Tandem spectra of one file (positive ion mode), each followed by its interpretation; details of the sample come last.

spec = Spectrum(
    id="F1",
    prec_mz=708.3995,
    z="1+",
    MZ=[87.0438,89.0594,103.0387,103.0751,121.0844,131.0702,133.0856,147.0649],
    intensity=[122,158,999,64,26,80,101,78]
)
Likely formula C30H58O17 ([M+NH4]+, ion C30H62NO17+). Likely class: Carboxylic acids and derivatives. RT 471 s.
Peaks: 87.0438 C4H7O2+; 89.0594 C4H9O2+; 103.0387 C4H7O3+; 103.0751 C5H11O2+; 131.0702 C6H11O3+; 133.0856 C6H13O3+; 147.0649 C6H11O4+
Possible structures for C30H58O17 [M+NH4]+ (probability): COC(=O)CCOCCOCCOCCOCCOCCOCCOCCOCCOCCOCCOCCOCCOCC(=O)O 30%; COC(=O)COCCOCCOCCOCCOCCOCCOCCOCCOCCOCCOCCOCCOCC(=O)OC 9%; CC(=O)OCCOCCOCCOCCOCCOCCOCCOCCOCCOCCOCCOCCOCCOCC(=O)O (in silico) 6%; none of these 55%

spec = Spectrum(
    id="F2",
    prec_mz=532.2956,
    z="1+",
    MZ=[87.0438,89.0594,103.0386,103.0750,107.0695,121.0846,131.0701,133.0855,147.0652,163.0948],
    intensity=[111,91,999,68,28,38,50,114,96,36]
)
Likely formula C22H42O13 ([M+NH4]+, ion C22H46NO13+). Likely class: Carboxylic acids and derivatives. RT 385 s.
Peaks: 87.0438 C4H7O2+; 89.0594 C4H9O2+; 103.0386 C4H7O3+; 103.0750 C5H11O2+; 131.0701 C6H11O3+; 133.0855 C6H13O3+; 147.0652 C6H11O4+
Possible structures for C22H42O13 [M+NH4]+ (probability): COC(=O)CCOCCOCCOCCOCCOCCOCCOCCOCCOCC(=O)O 21%; O=CCOCCOCCOCCOCCOCCOCCOCCOCCOCCOCC(=O)O 18%; COC(=O)COCCOCCOCCOCCOCCOCCOCCOCCOCC(=O)OC 6%; CC(=O)OCCOCCOCCOCCOCCOCCOCCOCCOCCOCC(=O)O 6%; none of these 49%

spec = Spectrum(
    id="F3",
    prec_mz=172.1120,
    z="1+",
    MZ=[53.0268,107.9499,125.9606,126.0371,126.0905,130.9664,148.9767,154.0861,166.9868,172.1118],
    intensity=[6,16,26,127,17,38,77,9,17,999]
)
No annotation. RT 147 s.

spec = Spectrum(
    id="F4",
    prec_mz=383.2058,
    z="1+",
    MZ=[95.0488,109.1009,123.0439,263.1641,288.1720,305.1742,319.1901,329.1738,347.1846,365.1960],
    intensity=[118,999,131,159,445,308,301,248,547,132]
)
Likely formula C20H30O7 ([M+H]+, ion C20H31O7+). RT 465 s.
Peaks: 95.0488 C6H7O+; 109.1009 C8H13+; 123.0439 C7H7O2+; 263.1641 C16H23O3+; 288.1720 C18H24O3+•; 305.1742 C18H25O4+ loss of C2H6O3; 319.1901 C19H27O4+ loss of CH2O2 + H2O; 329.1738 C20H25O4+ loss of 3 H2O; 347.1846 C20H27O5+ loss of 2 H2O; 365.1960 C20H29O6+ loss of H2O

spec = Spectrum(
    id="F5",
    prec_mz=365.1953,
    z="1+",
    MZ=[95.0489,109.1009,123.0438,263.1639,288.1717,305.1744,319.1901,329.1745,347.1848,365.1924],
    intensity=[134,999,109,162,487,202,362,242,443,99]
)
The ion is C20H29O6+. RT 461 s.
Peaks: 95.0489 C6H7O+; 109.1009 C8H13+; 123.0438 C7H7O2+; 263.1639 C16H23O3+; 288.1717 C18H24O3+•; 305.1744 C18H25O4+ loss of C2H4O2; 319.1901 C19H27O4+ loss of CH2O2; 329.1745 C20H25O4+ loss of 2 H2O; 347.1848 C20H27O5+ loss of H2O; 365.1924 precursor

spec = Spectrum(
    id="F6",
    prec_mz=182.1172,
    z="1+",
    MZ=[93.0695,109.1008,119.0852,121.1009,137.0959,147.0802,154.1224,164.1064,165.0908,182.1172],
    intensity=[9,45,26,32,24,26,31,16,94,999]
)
The ion is C10H16NO2+. RT 432 s.
Peaks: 93.0695 C7H9+ loss of C3H7NO2; 109.1008 C8H13+ loss of C2H3NO2; 119.0852 C9H11+ loss of CH5NO2; 121.1009 C9H13+ loss of CH3NO2; 137.0959 C9H13O+ loss of CH3NO; 147.0802 C10H11O+ loss of H2O + NH3; 154.1224 C9H16NO+ loss of CO; 164.1064 C10H14NO+ loss of H2O; 165.0908 C10H13O2+ loss of NH3; 182.1172 precursor

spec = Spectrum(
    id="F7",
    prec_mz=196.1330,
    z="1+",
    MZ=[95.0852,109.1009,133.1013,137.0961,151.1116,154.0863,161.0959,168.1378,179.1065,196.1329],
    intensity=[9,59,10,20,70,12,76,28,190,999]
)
The ion is C11H18NO2+. RT 456 s.
Peaks: 95.0852 C7H11+; 109.1009 C8H13+ loss of C3H5NO2; 133.1013 C10H13+ loss of CH5NO2; 137.0961 C9H13O+ loss of C2H5NO; 151.1116 C10H15O+ loss of CH3NO; 154.0863 C8H12NO2+ loss of C3H6; 161.0959 C11H13O+ loss of H2O + NH3; 168.1378 C10H18NO+ loss of CO; 179.1065 C11H15O2+ loss of NH3; 196.1329 precursor

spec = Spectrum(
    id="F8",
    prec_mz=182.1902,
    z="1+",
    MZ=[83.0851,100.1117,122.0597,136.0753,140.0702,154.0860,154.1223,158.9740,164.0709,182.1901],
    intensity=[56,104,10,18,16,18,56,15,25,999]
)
The ion is C12H24N+. RT 123 s.
Peaks: 83.0851 C6H11+ loss of C6H13N; 100.1117 C6H14N+ loss of C6H10; 182.1901 precursor

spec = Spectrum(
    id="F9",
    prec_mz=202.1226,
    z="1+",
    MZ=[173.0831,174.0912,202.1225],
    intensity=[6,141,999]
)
The ion is C13H16NO+. Likely class: Quinolines and derivatives. RT 340 s.
Peaks: 174.0912 C11H12NO+ loss of C2H4; 202.1225 precursor
Possible structures for C13H15NO [M+H]+ (probability): 6-ethoxy-2,4-dimethylquinoline, CCOc1ccc2nc(C)cc(C)c2c1 26%; none of these 74%

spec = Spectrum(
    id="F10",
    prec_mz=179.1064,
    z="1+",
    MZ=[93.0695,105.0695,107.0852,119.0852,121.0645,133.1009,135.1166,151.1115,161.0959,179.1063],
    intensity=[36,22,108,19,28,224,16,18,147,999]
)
Level 3: related to the [M+H]+ ion of Loliolide, CC1(C)CC(O)CC2(C)OC(=O)C=C12, with -H2O (-18.0106 Da). 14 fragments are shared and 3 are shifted. Ion formula C11H15O2+. Reads as water lost: an anhydro form, or an in-source dehydration ion of the same compound. Treat the relationship as a lead only. RT 407 s.
Peaks: 93.0695 C7H9+ loss of C4H6O2; 105.0695 C8H9+ loss of C3H6O2; 107.0852 C8H11+ loss of C3H4O2; 119.0852 C9H11+ loss of C2H4O2; 121.0645 C8H9O+ loss of C3H6O; 133.1009 C10H13+ loss of CH2O2; 135.1166 C10H15+ loss of CO2; 151.1115 C10H15O+ loss of CO; 161.0959 C11H13O+ loss of H2O; 179.1063 precursor

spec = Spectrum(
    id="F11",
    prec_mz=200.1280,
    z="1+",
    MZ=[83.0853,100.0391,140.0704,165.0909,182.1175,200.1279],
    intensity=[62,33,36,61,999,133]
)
The ion is C10H18NO3+. RT 371 s.
Peaks: 83.0853 C6H11+; 165.0909 C10H13O2+ loss of H2O + NH3; 182.1175 C10H16NO2+ loss of H2O; 200.1279 precursor

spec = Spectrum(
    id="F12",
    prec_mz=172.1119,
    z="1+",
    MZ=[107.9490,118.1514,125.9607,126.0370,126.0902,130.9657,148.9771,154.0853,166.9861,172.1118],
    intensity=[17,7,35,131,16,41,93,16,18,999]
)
Unknown. RT 144 s.

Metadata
Source given for the study: environmental samples
MS platform: Q Exactive
Preparation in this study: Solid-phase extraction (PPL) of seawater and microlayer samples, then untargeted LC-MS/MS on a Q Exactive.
Setting: seaspray mesocosm
Material: filter
Extract: solid-phase extraction (PPL)
Study: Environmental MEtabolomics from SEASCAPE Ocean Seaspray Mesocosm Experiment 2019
